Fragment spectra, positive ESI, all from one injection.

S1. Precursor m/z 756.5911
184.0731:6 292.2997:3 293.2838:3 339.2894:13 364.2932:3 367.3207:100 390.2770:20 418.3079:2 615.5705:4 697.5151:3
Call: The ion is C43H83NO7P+. Class: Glycerophospholipids. Retention 59.2 min.
Peaks: 184.0731 C5H15NO4P+; 339.2894 C21H39O3+; 367.3207 C23H43O3+

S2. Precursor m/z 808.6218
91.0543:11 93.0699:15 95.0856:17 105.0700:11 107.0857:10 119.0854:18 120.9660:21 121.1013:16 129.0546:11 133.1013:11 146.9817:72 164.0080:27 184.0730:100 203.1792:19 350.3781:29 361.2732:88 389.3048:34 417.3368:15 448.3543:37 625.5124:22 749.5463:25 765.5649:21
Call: The ion is C47H87NO7P+. Class: Glycerophospholipids. Retention 62.5 min.
Peaks: 91.0543 C7H7+; 93.0699 C7H9+; 95.0856 C7H11+; 105.0700 C8H9+; 107.0857 C8H11+; 119.0854 C9H11+; 121.1013 C9H13+; 129.0546 C6H9O3+; 133.1013 C10H13+; 184.0730 C5H15NO4P+; 203.1792 C15H23+; 350.3781 C24H48N+; 361.2732 C23H37O3+; 389.3048 C25H41O3+; 417.3368 C27H45O3+; 448.3543 C24H51NO4P+; 749.5463 C44H78O7P+ loss of C3H9N; 765.5649 C44H80NO7P+•

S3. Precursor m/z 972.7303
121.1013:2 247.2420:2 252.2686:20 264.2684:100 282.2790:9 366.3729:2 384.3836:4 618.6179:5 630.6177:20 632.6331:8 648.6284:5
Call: Ion C54H102NO13+, likely [M+H]+ of C54H101NO13; structure open. Class: Sphingolipids. Retention 60.3 min.
Peaks: 252.2686 C17H34N+; 264.2684 C18H34N+; 282.2790 C18H36NO+; 384.3836 C24H50NO2+; 618.6179 C41H80NO2+; 630.6177 C42H80NO2+; 632.6331 C42H82NO2+; 648.6284 C42H82NO3+

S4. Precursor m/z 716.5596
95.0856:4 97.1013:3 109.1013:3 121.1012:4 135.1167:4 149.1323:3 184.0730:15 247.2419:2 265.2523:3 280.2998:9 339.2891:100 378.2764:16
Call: Ion C40H79NO7P+, likely [M+H]+ of C40H78NO7P; structure open. Class: Glycerophospholipids. Retention 57.5 min.
Peaks: 95.0856 C7H11+; 184.0730 C5H15NO4P+; 280.2998 C19H38N+; 339.2891 C21H39O3+; 378.2764 C19H41NO4P+

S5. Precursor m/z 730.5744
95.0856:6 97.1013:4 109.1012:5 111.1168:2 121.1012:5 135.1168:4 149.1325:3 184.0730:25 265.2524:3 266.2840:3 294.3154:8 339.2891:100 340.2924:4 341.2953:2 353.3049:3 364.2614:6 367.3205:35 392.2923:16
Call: The ion is C41H81NO7P+. Class: Glycerophospholipids. Retention 58.8 min.
Peaks: 95.0856 C7H11+; 97.1013 C7H13+; 109.1012 C8H13+; 121.1012 C9H13+; 135.1168 C10H15+; 184.0730 C5H15NO4P+; 294.3154 C20H40N+; 339.2891 C21H39O3+; 367.3205 C23H43O3+; 392.2923 C20H43NO4P+

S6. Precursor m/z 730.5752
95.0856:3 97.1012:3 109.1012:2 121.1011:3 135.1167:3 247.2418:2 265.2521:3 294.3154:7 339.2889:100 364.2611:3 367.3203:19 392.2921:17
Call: The ion is C41H81NO7P+. Class: Glycerophospholipids. Retention 59.8 min.
Peaks: 294.3154 C20H40N+; 339.2889 C21H39O3+; 367.3203 C23H43O3+; 392.2921 C20H43NO4P+

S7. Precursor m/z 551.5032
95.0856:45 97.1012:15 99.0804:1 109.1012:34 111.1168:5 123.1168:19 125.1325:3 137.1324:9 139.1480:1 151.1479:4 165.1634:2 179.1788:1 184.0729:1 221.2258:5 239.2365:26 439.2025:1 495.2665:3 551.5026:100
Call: The ion is C35H67O4+. Class: Glycerolipids. Retention 59.4 min.
Peaks: 95.0856 C7H11+; 97.1012 C7H13+; 109.1012 C8H13+; 111.1168 C8H15+; 123.1168 C9H15+; 125.1325 C9H17+; 137.1324 C10H17+; 151.1479 C11H19+; 165.1634 C12H21+; 221.2258 C16H29+; 239.2365 C16H31O+; 551.5026 C35H67O4+ (precursor)

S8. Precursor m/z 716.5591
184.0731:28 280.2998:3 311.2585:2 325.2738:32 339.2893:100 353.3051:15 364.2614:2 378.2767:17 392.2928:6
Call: Ion C40H79NO7P+, likely [M+H]+ of C40H78NO7P; structure open. Class: Glycerophospholipids. Retention 58.5 min.
Peaks: 184.0731 C5H15NO4P+; 325.2738 C20H37O3+; 339.2893 C21H39O3+; 353.3051 C22H41O3+; 378.2767 C19H41NO4P+

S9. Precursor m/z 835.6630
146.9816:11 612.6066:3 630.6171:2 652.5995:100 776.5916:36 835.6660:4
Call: [M+Na]+ of SM 42:2;O2, C47H93N2O6P. Retention 59.9 min.
Peaks: 146.9816 C2H5NaO4P+; 776.5916 C44H84NNaO6P+ loss of C3H9N; 835.6660 C47H93N2NaO6P+ (precursor)

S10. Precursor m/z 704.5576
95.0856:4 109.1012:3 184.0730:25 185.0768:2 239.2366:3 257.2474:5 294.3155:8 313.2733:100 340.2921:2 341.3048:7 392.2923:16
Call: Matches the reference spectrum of PE O-34:1: C39H78NO7P, ion [M+H]+. (ether phosphatidylethanolamine). Retention 58.9 min.
Peaks: 95.0856 C7H11+; 109.1012 C8H13+; 184.0730 C5H15NO4P+; 239.2366 C16H31O+; 257.2474 C16H33O2+; 294.3155 C20H40N+; 313.2733 C19H37O3+; 341.3048 C21H41O3+; 392.2923 C20H43NO4P+

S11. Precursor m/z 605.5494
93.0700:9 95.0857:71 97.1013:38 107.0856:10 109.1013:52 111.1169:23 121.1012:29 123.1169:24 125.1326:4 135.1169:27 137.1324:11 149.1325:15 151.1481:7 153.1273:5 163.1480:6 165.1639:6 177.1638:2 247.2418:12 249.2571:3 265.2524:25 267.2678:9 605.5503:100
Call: Ion C39H73O4+, likely [M+H-H2O]+ of C39H74O5; structure open. Class: Glycerolipids. Retention 57.5 min.
Peaks: 93.0700 C7H9+; 95.0857 C7H11+; 97.1013 C7H13+; 107.0856 C8H11+; 109.1013 C8H13+; 111.1169 C8H15+; 121.1012 C9H13+; 123.1169 C9H15+; 125.1326 C9H17+; 135.1169 C10H15+; 137.1324 C10H17+; 149.1325 C11H17+; 151.1481 C11H19+; 153.1273 C10H17O+; 163.1480 C12H19+; 165.1639 C12H21+; 247.2418 C18H31+; 265.2524 C18H33O+; 267.2678 C18H35O+; 605.5503 C39H73O4+ (precursor)

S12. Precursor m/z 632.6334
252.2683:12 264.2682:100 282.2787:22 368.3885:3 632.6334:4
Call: Cer 18:1;O2/24:0, C42H83NO3, [M+H-H2O]+; ceramide by its class-specific fragments. Double-bond positions are not determined. Retention 61.1 min.
Peaks: 252.2683 C17H34N+; 264.2682 C18H34N+; 282.2787 C18H36NO+; 632.6334 C42H82NO2+ (precursor)

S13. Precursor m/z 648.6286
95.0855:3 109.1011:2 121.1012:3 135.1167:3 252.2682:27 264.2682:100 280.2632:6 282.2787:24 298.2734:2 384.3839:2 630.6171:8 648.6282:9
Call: Head-group and chain ions give ceramide: Cer 18:1;O2/24:1, C42H81NO3, [M+H]+. Retention 61.5 min.
Peaks: 252.2682 C17H34N+; 264.2682 C18H34N+; 280.2632 C18H34NO+; 282.2787 C18H36NO+; 630.6171 C42H80NO2+ loss of H2O; 648.6282 C42H82NO3+ (precursor)

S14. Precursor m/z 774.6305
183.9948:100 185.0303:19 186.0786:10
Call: No annotation. Retention 59.3 min.

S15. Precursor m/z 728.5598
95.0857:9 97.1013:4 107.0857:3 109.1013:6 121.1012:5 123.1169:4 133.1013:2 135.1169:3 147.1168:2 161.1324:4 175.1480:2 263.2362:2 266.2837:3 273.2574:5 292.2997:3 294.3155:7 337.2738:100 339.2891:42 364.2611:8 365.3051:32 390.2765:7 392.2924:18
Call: Ion C41H79NO7P+, likely [M+H]+ of C41H78NO7P; structure open. Class: Glycerophospholipids. Retention 57.6 min.
Peaks: 95.0857 C7H11+; 109.1013 C8H13+; 121.1012 C9H13+; 273.2574 C20H33+; 294.3155 C20H40N+; 337.2738 C21H37O3+; 339.2891 C21H39O3+; 364.2611 C18H39NO4P+; 365.3051 C23H41O3+; 390.2765 C20H41NO4P+; 392.2924 C20H43NO4P+

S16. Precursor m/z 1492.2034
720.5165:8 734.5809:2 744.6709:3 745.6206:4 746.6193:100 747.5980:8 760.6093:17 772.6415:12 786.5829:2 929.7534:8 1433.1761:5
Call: Unknown. Retention 57.3 min.

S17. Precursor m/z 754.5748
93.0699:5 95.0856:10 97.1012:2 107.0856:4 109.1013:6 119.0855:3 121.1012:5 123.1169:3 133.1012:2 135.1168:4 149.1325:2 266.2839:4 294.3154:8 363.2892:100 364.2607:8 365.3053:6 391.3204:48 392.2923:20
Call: The ion is C43H81NO7P+. Class: Glycerophospholipids. Retention 58.1 min.
Peaks: 93.0699 C7H9+; 95.0856 C7H11+; 107.0856 C8H11+; 109.1013 C8H13+; 121.1012 C9H13+; 135.1168 C10H15+; 266.2839 C18H36N+; 294.3154 C20H40N+; 363.2892 C23H39O3+; 364.2607 C18H39NO4P+; 365.3053 C23H41O3+; 391.3204 C25H43O3+; 392.2923 C20H43NO4P+

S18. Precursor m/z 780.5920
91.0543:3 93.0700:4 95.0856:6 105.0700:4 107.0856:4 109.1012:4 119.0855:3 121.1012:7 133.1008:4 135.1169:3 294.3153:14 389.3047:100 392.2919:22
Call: The ion is C45H83NO7P+. Class: Glycerophospholipids. Retention 59.2 min.
Peaks: 95.0856 C7H11+; 105.0700 C8H9+; 121.1012 C9H13+; 294.3153 C20H40N+; 389.3047 C25H41O3+; 392.2919 C20H43NO4P+

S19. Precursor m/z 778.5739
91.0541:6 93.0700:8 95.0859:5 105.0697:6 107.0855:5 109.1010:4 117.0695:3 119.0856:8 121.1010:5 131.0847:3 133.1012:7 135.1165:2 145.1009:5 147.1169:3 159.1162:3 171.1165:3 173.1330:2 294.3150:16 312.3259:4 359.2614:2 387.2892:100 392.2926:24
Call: The ion is C45H81NO7P+. Class: Glycerophospholipids. Retention 58.0 min.
Peaks: 91.0541 C7H7+; 93.0700 C7H9+; 95.0859 C7H11+; 105.0697 C8H9+; 107.0855 C8H11+; 109.1010 C8H13+; 119.0856 C9H11+; 121.1010 C9H13+; 133.1012 C10H13+; 145.1009 C11H13+; 294.3150 C20H40N+; 387.2892 C25H39O3+

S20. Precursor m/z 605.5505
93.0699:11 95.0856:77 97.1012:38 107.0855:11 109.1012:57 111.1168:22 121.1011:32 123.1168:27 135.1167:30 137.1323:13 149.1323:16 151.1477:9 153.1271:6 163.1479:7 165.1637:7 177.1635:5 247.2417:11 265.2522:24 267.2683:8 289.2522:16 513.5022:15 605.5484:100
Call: The ion is C39H73O4+. Class: Glycerolipids. Retention 61.4 min.
Peaks: 93.0699 C7H9+; 95.0856 C7H11+; 97.1012 C7H13+; 107.0855 C8H11+; 109.1012 C8H13+; 111.1168 C8H15+; 121.1011 C9H13+; 123.1168 C9H15+; 135.1167 C10H15+; 137.1323 C10H17+; 149.1323 C11H17+; 151.1477 C11H19+; 153.1271 C10H17O+; 163.1479 C12H19+; 165.1637 C12H21+; 177.1635 C13H21+; 247.2417 C18H31+; 265.2522 C18H33O+; 267.2683 C18H35O+; 289.2522 C20H33O+; 513.5022 C36H65O+ loss of C3H8O3; 605.5484 C39H73O4+ (precursor)

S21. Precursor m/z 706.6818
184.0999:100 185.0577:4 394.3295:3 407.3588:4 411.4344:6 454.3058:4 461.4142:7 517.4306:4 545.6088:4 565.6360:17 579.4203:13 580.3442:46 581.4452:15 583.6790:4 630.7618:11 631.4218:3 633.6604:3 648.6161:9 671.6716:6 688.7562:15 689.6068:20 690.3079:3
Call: No annotation. Retention 62.6 min.

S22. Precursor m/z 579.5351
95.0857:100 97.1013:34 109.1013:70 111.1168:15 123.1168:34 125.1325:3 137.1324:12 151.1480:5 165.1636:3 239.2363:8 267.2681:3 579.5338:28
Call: The ion is C37H71O4+. Class: Glycerolipids. Retention 62.1 min.
Peaks: 95.0857 C7H11+; 97.1013 C7H13+; 109.1013 C8H13+; 111.1168 C8H15+; 123.1168 C9H15+; 137.1324 C10H17+; 151.1480 C11H19+; 239.2363 C16H31O+; 579.5338 C37H71O4+ (precursor)

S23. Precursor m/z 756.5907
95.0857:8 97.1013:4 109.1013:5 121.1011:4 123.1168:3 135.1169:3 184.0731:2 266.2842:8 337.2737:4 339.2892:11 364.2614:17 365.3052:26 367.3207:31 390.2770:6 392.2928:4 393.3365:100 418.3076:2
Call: The ion is C43H83NO7P+. Class: Glycerophospholipids. Retention 60.2 min.
Peaks: 95.0857 C7H11+; 109.1013 C8H13+; 121.1011 C9H13+; 266.2842 C18H36N+; 339.2892 C21H39O3+; 364.2614 C18H39NO4P+; 365.3052 C23H41O3+; 367.3207 C23H43O3+; 393.3365 C25H45O3+

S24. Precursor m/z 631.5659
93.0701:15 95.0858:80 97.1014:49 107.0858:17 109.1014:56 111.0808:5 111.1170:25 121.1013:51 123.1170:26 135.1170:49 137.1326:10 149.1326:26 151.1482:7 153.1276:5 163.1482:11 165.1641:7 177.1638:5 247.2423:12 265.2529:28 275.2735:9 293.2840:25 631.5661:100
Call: Best ion formula, uncertain: C41H75O4+. Retention 57.9 min.
Peaks: 93.0701 C7H9+; 95.0858 C7H11+; 97.1014 C7H13+; 107.0858 C8H11+; 109.1014 C8H13+; 111.0808 C7H11O+; 111.1170 C8H15+; 121.1013 C9H13+; 123.1170 C9H15+; 135.1170 C10H15+; 137.1326 C10H17+; 149.1326 C11H17+; 151.1482 C11H19+; 153.1276 C10H17O+; 163.1482 C12H19+; 165.1641 C12H21+; 177.1638 C13H21+; 247.2423 C18H31+; 265.2529 C18H33O+; 275.2735 C20H35+; 293.2840 C20H37O+; 631.5661 C41H75O4+ (precursor)

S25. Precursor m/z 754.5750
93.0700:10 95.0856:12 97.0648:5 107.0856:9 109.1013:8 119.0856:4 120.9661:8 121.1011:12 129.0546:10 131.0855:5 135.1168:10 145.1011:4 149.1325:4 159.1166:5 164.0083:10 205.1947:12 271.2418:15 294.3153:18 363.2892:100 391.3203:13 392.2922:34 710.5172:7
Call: The ion is C43H81NO7P+. Class: Glycerophospholipids. Retention 59.1 min.
Peaks: 93.0700 C7H9+; 95.0856 C7H11+; 97.0648 C6H9O+; 107.0856 C8H11+; 109.1013 C8H13+; 119.0856 C9H11+; 121.1011 C9H13+; 129.0546 C6H9O3+; 131.0855 C10H11+; 135.1168 C10H15+; 145.1011 C11H13+; 149.1325 C11H17+; 159.1166 C12H15+; 205.1947 C15H25+; 271.2418 C20H31+; 294.3153 C20H40N+; 363.2892 C23H39O3+; 391.3203 C25H43O3+; 392.2922 C20H43NO4P+

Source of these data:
Organism or sample type: Homo sapiens
Mass spectrometer: LTQ Orbitrap Velos
Sample metadata: method: lipidomics LC-MS/MS, positive mode, C18 column, LTQ Orbitrap Velos; strain: Calu-3; treatment: pandemic H1N1 influenza virus (Cal04); time: 12 h; material: cultured lung cells, lipid extract; extract: MPLEx chloroform/methanol, organic phase (lipids)
Dataset: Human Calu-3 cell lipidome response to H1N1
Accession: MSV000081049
